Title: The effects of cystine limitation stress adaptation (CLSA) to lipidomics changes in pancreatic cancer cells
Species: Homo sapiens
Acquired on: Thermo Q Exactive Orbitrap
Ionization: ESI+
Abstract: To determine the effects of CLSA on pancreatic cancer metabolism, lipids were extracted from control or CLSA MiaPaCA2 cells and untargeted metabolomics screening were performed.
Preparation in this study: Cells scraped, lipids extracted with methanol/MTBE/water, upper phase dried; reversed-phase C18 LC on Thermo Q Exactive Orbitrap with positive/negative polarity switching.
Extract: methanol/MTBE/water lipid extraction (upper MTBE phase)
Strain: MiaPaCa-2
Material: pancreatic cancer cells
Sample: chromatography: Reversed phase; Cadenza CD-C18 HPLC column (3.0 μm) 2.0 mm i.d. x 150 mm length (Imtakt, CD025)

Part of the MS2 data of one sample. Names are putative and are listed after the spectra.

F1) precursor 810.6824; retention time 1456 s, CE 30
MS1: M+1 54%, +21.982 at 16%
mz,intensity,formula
262.253,100,C18H32N+
264.269,68,C18H34N+
74.097,56,C4H12N+
280.264,12,C18H34NO+
250.253,10,C17H32N+
282.279,9,C18H36NO+
252.269,7,C17H34N+
57.071,6,C4H9+
75.101,5,
184.074,5,
95.086,3,
71.086,3,
102.128,3,
85.102,3,
81.071,2,
60.045,2,
F2) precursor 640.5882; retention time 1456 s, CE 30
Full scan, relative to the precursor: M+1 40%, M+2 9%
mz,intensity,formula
313.274,100,C19H37O3+
367.321,70,C23H43O3+
60.082,52,
95.086,39,C7H11+
83.086,33,C6H11+
605.551,30,C39H73O4+ (loss of H2O + NH3)
57.071,29,C4H9+
71.086,28,C5H11+
97.102,27,C7H13+
109.102,25,C8H13+
81.071,24,C6H9+
85.102,24,C6H13+
69.071,23,C5H9+
123.117,16,C9H15+
339.290,13,C21H39O3+
111.117,11,C8H15+
341.305,11,C21H41O3+
121.101,11,C9H13+
67.055,11,C5H7+
60.045,9,
239.237,7,C16H31O+
57.034,7,C3H5O+
55.055,7,C4H7+
135.117,7,C10H15+
137.133,6,C10H17+
293.284,6,C20H37O+
102.128,5,
257.248,5,C16H33O2+
149.133,4,C11H17+
125.133,4,C9H17+
74.097,3,
264.268,3,
151.148,3,
F3) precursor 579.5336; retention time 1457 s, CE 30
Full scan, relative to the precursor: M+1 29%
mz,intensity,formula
57.071,100,C4H9+
71.086,99,C5H11+
95.086,76,C7H11+
85.102,72,C6H13+
81.071,51,C6H9+
109.102,43,C8H13+
83.086,42,C6H11+
97.102,32,C7H13+
69.071,23,C5H9+
123.117,22,C9H15+
67.055,21,C5H7+
579.535,12,C37H71O4+ (precursor)
111.117,11,C8H15+
137.133,8,C10H17+
55.055,6,C4H7+
239.237,6,C16H31O+
99.117,6,C7H15+
125.133,3,
151.148,3,
267.268,3,
85.065,2,
F4) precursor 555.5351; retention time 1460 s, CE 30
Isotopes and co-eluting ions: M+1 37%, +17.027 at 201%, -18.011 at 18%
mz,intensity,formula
71.086,100,C5H11+
313.274,98,C19H37O3+
57.071,93,C4H9+
85.102,69,C6H13+
57.034,39,C3H5O+
95.086,24,C7H11+
75.045,18,C3H7O2+
81.071,18,C6H9+
83.086,18,C6H11+
109.102,15,C8H13+
97.102,12,C7H13+
257.247,10,C16H33O2+
69.071,10,C5H9+
123.117,9,C9H15+
67.055,7,C5H7+
239.237,6,C16H31O+
99.117,6,C7H15+
111.117,4,
137.133,3,
55.055,3,
285.242,3,
113.133,3,
89.060,3,
53.003,3,
103.076,2,
F5) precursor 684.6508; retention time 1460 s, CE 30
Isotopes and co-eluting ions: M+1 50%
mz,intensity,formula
88.113,100,
71.086,7,C5H11+
102.128,6,
60.082,3,

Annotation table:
F1 (810.6824): Lipid: HexCer 42:2;O2 (C48H91NO8, [M+H]+). Sum composition; the individual chains are not resolved.
F2 (640.5882): The ion is C39H78NO5+. Likely class: Glycerolipids.
F3 (579.5336): The ion is C37H71O4+. Likely class: Glycerolipids. Estimated probability 1.00.
F4 (555.5351): The ion is C35H71O4+. Estimated probability 1.00.
F5 (684.6508): The ion is C42H86NO5+. Estimated probability 0.95.
